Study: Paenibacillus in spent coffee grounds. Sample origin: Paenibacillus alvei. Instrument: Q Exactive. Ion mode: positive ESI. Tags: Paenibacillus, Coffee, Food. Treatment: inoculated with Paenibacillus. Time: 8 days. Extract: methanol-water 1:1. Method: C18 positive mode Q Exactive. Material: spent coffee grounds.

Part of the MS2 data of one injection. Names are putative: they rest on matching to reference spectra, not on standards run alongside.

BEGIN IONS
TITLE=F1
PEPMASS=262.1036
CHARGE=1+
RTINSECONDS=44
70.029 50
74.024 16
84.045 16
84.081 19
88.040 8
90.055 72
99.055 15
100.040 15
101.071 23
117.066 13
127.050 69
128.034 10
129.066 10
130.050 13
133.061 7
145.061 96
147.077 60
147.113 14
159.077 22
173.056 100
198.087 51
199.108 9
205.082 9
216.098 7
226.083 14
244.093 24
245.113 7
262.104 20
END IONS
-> C9H16N3O6+; most likely C9H15N3O6 as [M+H]+. No structure assigned.
Possible structures for C9H15N3O6 [M+H]+ (probability): 7% CC(NC(=O)CNC(=O)CC(N)C(=O)O)C(=O)O (in silico) | 5% Asp-Gly-Ala, CC(NC(=O)CNC(=O)C(N)CC(=O)O)C(=O)O | 88% not listed
Peak assignments: 70.029 = C3H4NO+ | 74.024 = C2H4NO2+ | 84.045 = C4H6NO+ | 84.081 = C5H10N+ | 88.040 = C3H6NO2+ | 90.055 = C3H8NO2+ | 99.055 = C4H7N2O+ | 100.040 = C4H6NO2+ | 101.071 = C4H9N2O+ | 117.066 = C4H9N2O2+ | 127.050 = C5H7N2O2+ | 128.034 = C5H6NO3+ | 129.066 = C5H9N2O2+ | 130.050 = C5H8NO3+ | 133.061 = C4H9N2O3+ | 145.061 = C5H9N2O3+ | 147.077 = C5H11N2O3+ | 147.113 = C6H15N2O2+ | 159.077 = C6H11N2O3+ | 173.056 = C6H9N2O4+ | 198.087 = C8H12N3O3+ | 205.082 = C7H13N2O5+ | 216.098 = C8H14N3O4+ | 226.083 = C9H12N3O4+ | 244.093 = C9H14N3O5+ | 262.104 = precursor

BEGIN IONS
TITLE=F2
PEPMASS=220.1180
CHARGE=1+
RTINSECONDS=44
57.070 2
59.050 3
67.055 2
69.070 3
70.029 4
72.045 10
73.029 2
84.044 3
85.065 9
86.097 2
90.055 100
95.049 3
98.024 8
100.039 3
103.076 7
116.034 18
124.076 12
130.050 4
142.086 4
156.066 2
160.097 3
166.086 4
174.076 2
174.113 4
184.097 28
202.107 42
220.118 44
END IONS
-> Level 2: pantothenic acid | C9H17NO5 | [M+H]+ | CC(C)(CO)C(O)C(=O)NCCC(=O)O.
Peak assignments: 57.070 = C4H9+ | 59.050 = C3H7O+ | 67.055 = C5H7+ | 69.070 = C5H9+ | 70.029 = C3H4NO+ | 72.045 = C3H6NO+ | 73.029 = C3H5O2+ | 85.065 = C5H9O+ | 86.097 = C5H12N+ | 90.055 = C3H8NO2+ | 95.049 = C6H7O+ | 98.024 = C4H4NO2+ | 100.039 = C4H6NO2+ | 103.076 = C5H11O2+ | 116.034 = C4H6NO3+ | 124.076 = C7H10NO+ | 142.086 = C7H12NO2+ | 160.097 = C7H14NO3+ | 166.086 = C9H12NO2+ | 174.113 = C8H16NO3+ | 184.097 = C9H14NO3+ | 202.107 = C9H16NO4+ | 220.118 = precursor

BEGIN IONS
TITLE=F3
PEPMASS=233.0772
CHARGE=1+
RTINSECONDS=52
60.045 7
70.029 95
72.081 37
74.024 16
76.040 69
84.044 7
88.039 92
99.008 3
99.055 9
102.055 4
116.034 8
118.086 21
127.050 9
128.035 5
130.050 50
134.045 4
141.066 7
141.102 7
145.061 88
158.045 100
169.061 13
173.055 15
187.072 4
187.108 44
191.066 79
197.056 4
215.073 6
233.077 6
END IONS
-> C8H13N2O6+; most likely C8H12N2O6 as [M+H]+. No structure assigned.
Possible structures for C8H12N2O6 [M+H]+ (probability): 20% 3-acetamido-4-(carboxymethylamino)-4-oxobutanoic acid, CC(=O)NC(CC(=O)O)C(=O)NCC(=O)O | 11% CC(=O)NC(CC(=O)NCC(=O)O)C(=O)O (in silico) | 69% not listed
Peak assignments: 60.045 = C2H6NO+ | 70.029 = C3H4NO+ | 72.081 = C4H10N+ | 74.024 = C2H4NO2+ | 76.040 = C2H6NO2+ | 84.044 = C4H6NO+ | 88.039 = C3H6NO2+ | 99.055 = C4H7N2O+ | 116.034 = C4H6NO3+ | 118.086 = C5H12NO2+ | 127.050 = C5H7N2O2+ | 128.035 = C5H6NO3+ | 130.050 = C5H8NO3+ | 134.045 = C4H8NO4+ | 141.066 = C6H9N2O2+ | 145.061 = C5H9N2O3+ | 158.045 = C6H8NO4+ | 169.061 = C7H9N2O3+ | 173.055 = C6H9N2O4+ | 187.072 = C7H11N2O4+ | 191.066 = C6H11N2O5+ | 197.056 = C8H9N2O4+ | 233.077 = precursor

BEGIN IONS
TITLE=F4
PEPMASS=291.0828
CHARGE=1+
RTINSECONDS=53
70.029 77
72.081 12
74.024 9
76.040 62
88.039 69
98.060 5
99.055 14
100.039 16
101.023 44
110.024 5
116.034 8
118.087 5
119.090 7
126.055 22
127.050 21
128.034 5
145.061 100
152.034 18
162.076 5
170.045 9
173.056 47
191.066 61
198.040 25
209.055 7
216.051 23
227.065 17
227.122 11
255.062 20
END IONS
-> C10H15N2O8+; most likely C10H14N2O8 as [M+H]+. No structure assigned.
Possible structures for C10H14N2O8 [M+H]+ (probability): 8% O=C(O)CCC(=O)NC(CC(=O)NCC(=O)O)C(=O)O (in silico) | 7% O=C(O)CCC(=O)NC(CC(=O)O)C(=O)NCC(=O)O (in silico) | 85% not listed
Peak assignments: 70.029 = C3H4NO+ | 72.081 = C4H10N+ | 74.024 = C2H4NO2+ | 76.040 = C2H6NO2+ | 88.039 = C3H6NO2+ | 98.060 = C5H8NO+ | 99.055 = C4H7N2O+ | 100.039 = C4H6NO2+ | 101.023 = C4H5O3+ | 110.024 = C5H4NO2+ | 116.034 = C4H6NO3+ | 118.087 = C5H12NO2+ | 126.055 = C6H8NO2+ | 127.050 = C5H7N2O2+ | 128.034 = C5H6NO3+ | 145.061 = C5H9N2O3+ | 152.034 = C7H6NO3+ | 162.076 = C6H12NO4+ | 170.045 = C7H8NO4+ | 173.056 = C6H9N2O4+ | 191.066 = C6H11N2O5+ | 198.040 = C8H8NO5+ | 209.055 = C9H9N2O4+ | 216.051 = C8H10NO6+ | 255.062 = C10H11N2O6+

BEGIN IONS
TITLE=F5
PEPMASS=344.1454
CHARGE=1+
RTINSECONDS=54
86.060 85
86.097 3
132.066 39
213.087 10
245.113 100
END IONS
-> C14H22N3O7+; most likely C14H21N3O7 as [M+H]+. No structure assigned.
Possible structures for C14H21N3O7 [M+H]+ (probability): 15% CC(=O)NCC(=O)N1CC(O)CC1C(=O)N1CC(O)CC1C(=O)O (in silico) | 4% CC(=O)NCC(=O)N1CC(O)CC1C(=O)N1CCC(O)C1C(=O)O (in silico) | 81% not listed
Peak assignments: 86.060 = C4H8NO+ | 132.066 = C5H10NO3+ | 213.087 = C9H13N2O4+ | 245.113 = C10H17N2O5+

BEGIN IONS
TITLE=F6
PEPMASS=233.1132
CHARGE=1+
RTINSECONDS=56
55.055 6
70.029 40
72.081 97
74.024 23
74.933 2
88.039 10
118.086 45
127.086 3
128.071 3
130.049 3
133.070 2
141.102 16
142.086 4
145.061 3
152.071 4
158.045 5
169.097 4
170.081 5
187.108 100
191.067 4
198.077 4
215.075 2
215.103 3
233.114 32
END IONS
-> C9H17N2O5+; most likely C9H16N2O5 as [M+H]+. No structure assigned.
Possible structures for C9H16N2O5 [M+H]+ (probability): 46% CC(C)C(NC(=O)CC(N)C(=O)O)C(=O)O | 17% Aspartyl-Valine, CC(C)C(NC(=O)C(N)CC(=O)O)C(=O)O | 37% not listed
Peak assignments: 55.055 = C4H7+ | 70.029 = C3H4NO+ | 72.081 = C4H10N+ | 74.024 = C2H4NO2+ | 88.039 = C3H6NO2+ | 118.086 = C5H12NO2+ | 141.102 = C7H13N2O+ | 158.045 = C6H8NO4+ | 169.097 = C8H13N2O2+ | 170.081 = C8H12NO3+ | 187.108 = C8H15N2O3+ | 233.114 = precursor

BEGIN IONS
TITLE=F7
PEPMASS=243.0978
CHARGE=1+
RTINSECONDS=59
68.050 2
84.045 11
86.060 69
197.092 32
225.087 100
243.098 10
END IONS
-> C10H15N2O5+; most likely C10H14N2O5 as [M+H]+. No structure assigned. Likely class: Carboxylic acids and derivatives.
Possible structures for C10H14N2O5 [M+H]+ (probability): 20% O=C(O)CCC1NC(=O)C2CC(O)CN2C1=O (in silico) | 80% not listed
Peak assignments: 84.045 = C4H6NO+ | 86.060 = C4H8NO+ | 197.092 = C9H13N2O3+ | 225.087 = C10H13N2O4+ | 243.098 = precursor

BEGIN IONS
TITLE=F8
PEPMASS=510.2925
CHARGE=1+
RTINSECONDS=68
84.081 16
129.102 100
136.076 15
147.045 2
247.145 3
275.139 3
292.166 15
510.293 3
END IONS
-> C24H40N5O7+; most likely C24H39N5O7 as [M+H]+. No structure assigned.
Peak assignments: 84.081 = C5H10N+ | 129.102 = C6H13N2O+ | 136.076 = C8H10NO+ | 292.166 = C15H22N3O3+ | 510.293 = precursor

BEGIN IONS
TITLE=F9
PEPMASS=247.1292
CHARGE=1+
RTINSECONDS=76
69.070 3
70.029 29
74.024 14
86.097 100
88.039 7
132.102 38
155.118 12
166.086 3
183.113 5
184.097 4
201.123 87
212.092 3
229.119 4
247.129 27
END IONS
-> C10H19N2O5+; most likely C10H18N2O5 as [M+H]+. No structure assigned.
Possible structures for C10H18N2O5 [M+H]+ (probability): 43% beta-Aspartylleucine, CC(C)CC(NC(=O)CC(N)C(=O)O)C(=O)O | 3% Asp-Ile, CCC(C)C(NC(=O)C(N)CC(=O)O)C(=O)O | 54% not listed
Peak assignments: 70.029 = C3H4NO+ | 74.024 = C2H4NO2+ | 86.097 = C5H12N+ | 88.039 = C3H6NO2+ | 132.102 = C6H14NO2+ | 155.118 = C8H15N2O+ | 183.113 = C9H15N2O2+ | 201.123 = C9H17N2O3+ | 229.119 = C10H17N2O4+ | 247.129 = precursor

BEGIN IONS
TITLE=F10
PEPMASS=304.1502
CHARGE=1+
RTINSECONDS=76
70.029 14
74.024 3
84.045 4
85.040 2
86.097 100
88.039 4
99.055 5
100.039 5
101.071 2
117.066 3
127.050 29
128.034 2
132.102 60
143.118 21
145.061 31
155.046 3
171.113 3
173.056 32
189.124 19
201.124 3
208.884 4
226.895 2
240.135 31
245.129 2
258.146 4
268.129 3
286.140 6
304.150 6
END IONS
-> C12H22N3O6+; most likely C12H21N3O6 as [M+H]+. No structure assigned.
Possible structures for C12H21N3O6 [M+H]+ (probability): 17% Asp-Gly-Leu, CC(C)CC(NC(=O)CNC(=O)C(N)CC(=O)O)C(=O)O | 9% Asp-Gly-Ile, CCC(C)C(NC(=O)CNC(=O)C(N)CC(=O)O)C(=O)O | 74% not listed
Peak assignments: 70.029 = C3H4NO+ | 84.045 = C4H6NO+ | 86.097 = C5H12N+ | 99.055 = C4H7N2O+ | 100.039 = C4H6NO2+ | 127.050 = C5H7N2O2+ | 132.102 = C6H14NO2+ | 143.118 = C7H15N2O+ | 145.061 = C5H9N2O3+ | 173.056 = C6H9N2O4+ | 189.124 = C8H17N2O3+ | 240.135 = C11H18N3O3+ | 258.146 = C11H20N3O4+ | 286.140 = C12H20N3O5+ | 304.150 = precursor

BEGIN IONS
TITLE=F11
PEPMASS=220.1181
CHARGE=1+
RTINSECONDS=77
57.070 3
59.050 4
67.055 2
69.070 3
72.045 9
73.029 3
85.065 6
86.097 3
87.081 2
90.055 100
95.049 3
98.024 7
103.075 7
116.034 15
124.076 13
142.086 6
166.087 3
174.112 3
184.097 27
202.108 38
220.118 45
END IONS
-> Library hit: pantothenic acid; C9H17NO5; [M+H]+; CC(C)(CO)C(O)C(=O)NCCC(=O)O.
Peak assignments: 57.070 = C4H9+ | 59.050 = C3H7O+ | 67.055 = C5H7+ | 69.070 = C5H9+ | 72.045 = C3H6NO+ | 73.029 = C3H5O2+ | 85.065 = C5H9O+ | 86.097 = C5H12N+ | 87.081 = C5H11O+ | 90.055 = C3H8NO2+ | 95.049 = C6H7O+ | 98.024 = C4H4NO2+ | 103.075 = C5H11O2+ | 116.034 = C4H6NO3+ | 124.076 = C7H10NO+ | 142.086 = C7H12NO2+ | 166.087 = C9H12NO2+ | 174.112 = C8H16NO3+ | 184.097 = C9H14NO3+ | 202.108 = C9H16NO4+ | 220.118 = precursor

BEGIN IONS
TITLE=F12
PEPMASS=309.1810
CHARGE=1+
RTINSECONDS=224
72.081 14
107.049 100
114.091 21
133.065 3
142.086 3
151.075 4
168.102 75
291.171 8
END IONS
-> C16H25N2O4+; most likely C16H24N2O4 as [M+H]+. No structure assigned.
Possible structures for C16H24N2O4 [M+H]+ (probability): 19% CC(=O)NC(C(=O)NC(CO)Cc1ccc(O)cc1)C(C)C (in silico) | 81% not listed
Peak assignments: 72.081 = C4H10N+ | 107.049 = C7H7O+ | 114.091 = C6H12NO+ | 151.075 = C9H11O2+ | 168.102 = C9H14NO2+ | 291.171 = C16H23N2O3+

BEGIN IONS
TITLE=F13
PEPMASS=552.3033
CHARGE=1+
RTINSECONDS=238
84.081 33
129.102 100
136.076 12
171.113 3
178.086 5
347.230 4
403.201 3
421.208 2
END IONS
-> C26H42N5O8+; most likely C26H41N5O8 as [M+H]+. No structure assigned. Likely class: Polypeptides.
Possible structures for C26H41N5O8 [M+H]+ (probability): 6% CCC(C)C(NC(=O)C(Cc1ccc(O)cc1)NC(=O)C(CCCCN)NC(=O)C(N)CCC(=O)O)C(=O)O (in silico) | 5% CC(C)CC(NC(=O)C(Cc1ccc(O)cc1)NC(=O)C(CCCCN)NC(=O)C(N)CCC(=O)O)C(=O)O (in silico) | 89% not listed
Peak assignments: 84.081 = C5H10N+ | 129.102 = C6H13N2O+ | 136.076 = C8H10NO+ | 178.086 = C10H12NO2+

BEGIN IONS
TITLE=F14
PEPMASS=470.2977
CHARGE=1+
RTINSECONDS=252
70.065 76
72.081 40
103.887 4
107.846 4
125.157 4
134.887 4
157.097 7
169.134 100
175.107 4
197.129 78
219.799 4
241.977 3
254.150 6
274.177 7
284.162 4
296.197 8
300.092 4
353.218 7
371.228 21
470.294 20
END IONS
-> C22H40N5O6+; most likely C22H39N5O6 as [M+H]+. No structure assigned. Likely class: Polypeptides.
Possible structures for C22H39N5O6 [M+H]+ (probability): 21% CC(C)C(N)C(=O)N1CCCC1C(=O)NC(C(=O)NCC(=O)NC(C(=O)O)C(C)C)C(C)C (in silico) | 79% not listed
Peak assignments: 70.065 = C4H8N+ | 72.081 = C4H10N+ | 157.097 = C7H13N2O2+ | 169.134 = C9H17N2O+ | 175.107 = C7H15N2O3+ | 197.129 = C10H17N2O2+ | 254.150 = C12H20N3O3+ | 274.177 = C12H24N3O4+ | 296.197 = C15H26N3O3+ | 353.218 = C17H29N4O4+ | 371.228 = C17H31N4O5+ | 470.294 = precursor

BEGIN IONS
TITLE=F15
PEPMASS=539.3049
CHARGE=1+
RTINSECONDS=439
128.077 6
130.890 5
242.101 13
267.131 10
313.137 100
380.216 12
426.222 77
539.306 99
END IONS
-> C24H44N4NaO8+; most likely C24H44N4O8 as [M+Na]+. No structure assigned. Likely class: Carboxylic acids and derivatives. This ion alone may not settle the call.
Peak assignments: 242.101 = C9H17NNaO5+ | 267.131 = C8H19N4O6+ | 313.137 = C12H22N2NaO6+ | 380.216 = C17H31N3NaO5+ | 426.222 = C18H33N3NaO7+ | 539.306 = precursor

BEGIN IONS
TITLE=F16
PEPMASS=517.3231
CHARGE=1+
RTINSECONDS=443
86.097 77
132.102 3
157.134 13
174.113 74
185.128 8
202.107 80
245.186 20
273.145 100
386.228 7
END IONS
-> C24H45N4O8+; most likely C24H44N4O8 as [M+H]+. No structure assigned.
Peak assignments: 86.097 = C5H12N+ | 157.134 = C8H17N2O+ | 174.113 = C8H16NO3+ | 185.128 = C9H17N2O2+ | 202.107 = C9H16NO4+ | 245.186 = C12H25N2O3+ | 273.145 = C12H21N2O5+ | 386.228 = C18H32N3O6+

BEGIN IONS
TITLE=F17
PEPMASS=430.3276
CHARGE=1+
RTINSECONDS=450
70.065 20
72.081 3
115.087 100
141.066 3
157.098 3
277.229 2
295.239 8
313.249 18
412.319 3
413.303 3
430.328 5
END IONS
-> C22H44N3O5+; most likely C22H43N3O5 as [M+H]+. No structure assigned.
Possible structures for C22H43N3O5 [M+H]+ (probability): 18% CCCCCCCCCC(O)CC(=O)NC(CCCN)C(=O)NC(C(=O)O)C(C)C (in silico) | 82% not listed
Peak assignments: 70.065 = C4H8N+ | 115.087 = C5H11N2O+ | 295.239 = C17H31N2O2+ | 313.249 = C17H33N2O3+ | 430.328 = precursor

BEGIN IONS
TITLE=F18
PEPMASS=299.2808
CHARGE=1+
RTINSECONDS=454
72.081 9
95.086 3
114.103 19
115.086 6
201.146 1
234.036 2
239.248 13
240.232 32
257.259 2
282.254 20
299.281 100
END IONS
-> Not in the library, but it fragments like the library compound (CCCCCCCCCC(=O)NCCCCN=C(N)N) offset by +14.0157 = +CH2. 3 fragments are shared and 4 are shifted. So [M+H]+ of C16H34N4O. Reads as one more CH2 (methylated form or homolog).
Peak assignments: 72.081 = C4H10N+ | 114.103 = C5H12N3+ | 115.086 = C5H11N2O+ | 239.248 = C15H31N2+ | 240.232 = C15H30NO+ | 257.259 = C15H33N2O+ | 282.254 = C16H32N3O+ | 299.281 = precursor

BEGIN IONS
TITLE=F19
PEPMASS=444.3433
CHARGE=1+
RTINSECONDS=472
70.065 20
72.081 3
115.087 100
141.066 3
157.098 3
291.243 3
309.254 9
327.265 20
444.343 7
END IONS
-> C23H46N3O5+; most likely C23H45N3O5 as [M+H]+. No structure assigned.
Possible structures for C23H45N3O5 [M+H]+ (probability): 18% CCCCCCCCCCC(O)CC(=O)NC(CCCN)C(=O)NC(C(=O)O)C(C)C (in silico) | 82% not listed
Peak assignments: 70.065 = C4H8N+ | 115.087 = C5H11N2O+ | 309.254 = C18H33N2O2+ | 327.265 = C18H35N2O3+ | 444.343 = precursor

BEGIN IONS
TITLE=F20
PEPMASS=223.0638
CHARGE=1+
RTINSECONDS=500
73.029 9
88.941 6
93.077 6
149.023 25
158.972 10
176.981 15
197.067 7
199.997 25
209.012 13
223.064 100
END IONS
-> Not annotated.
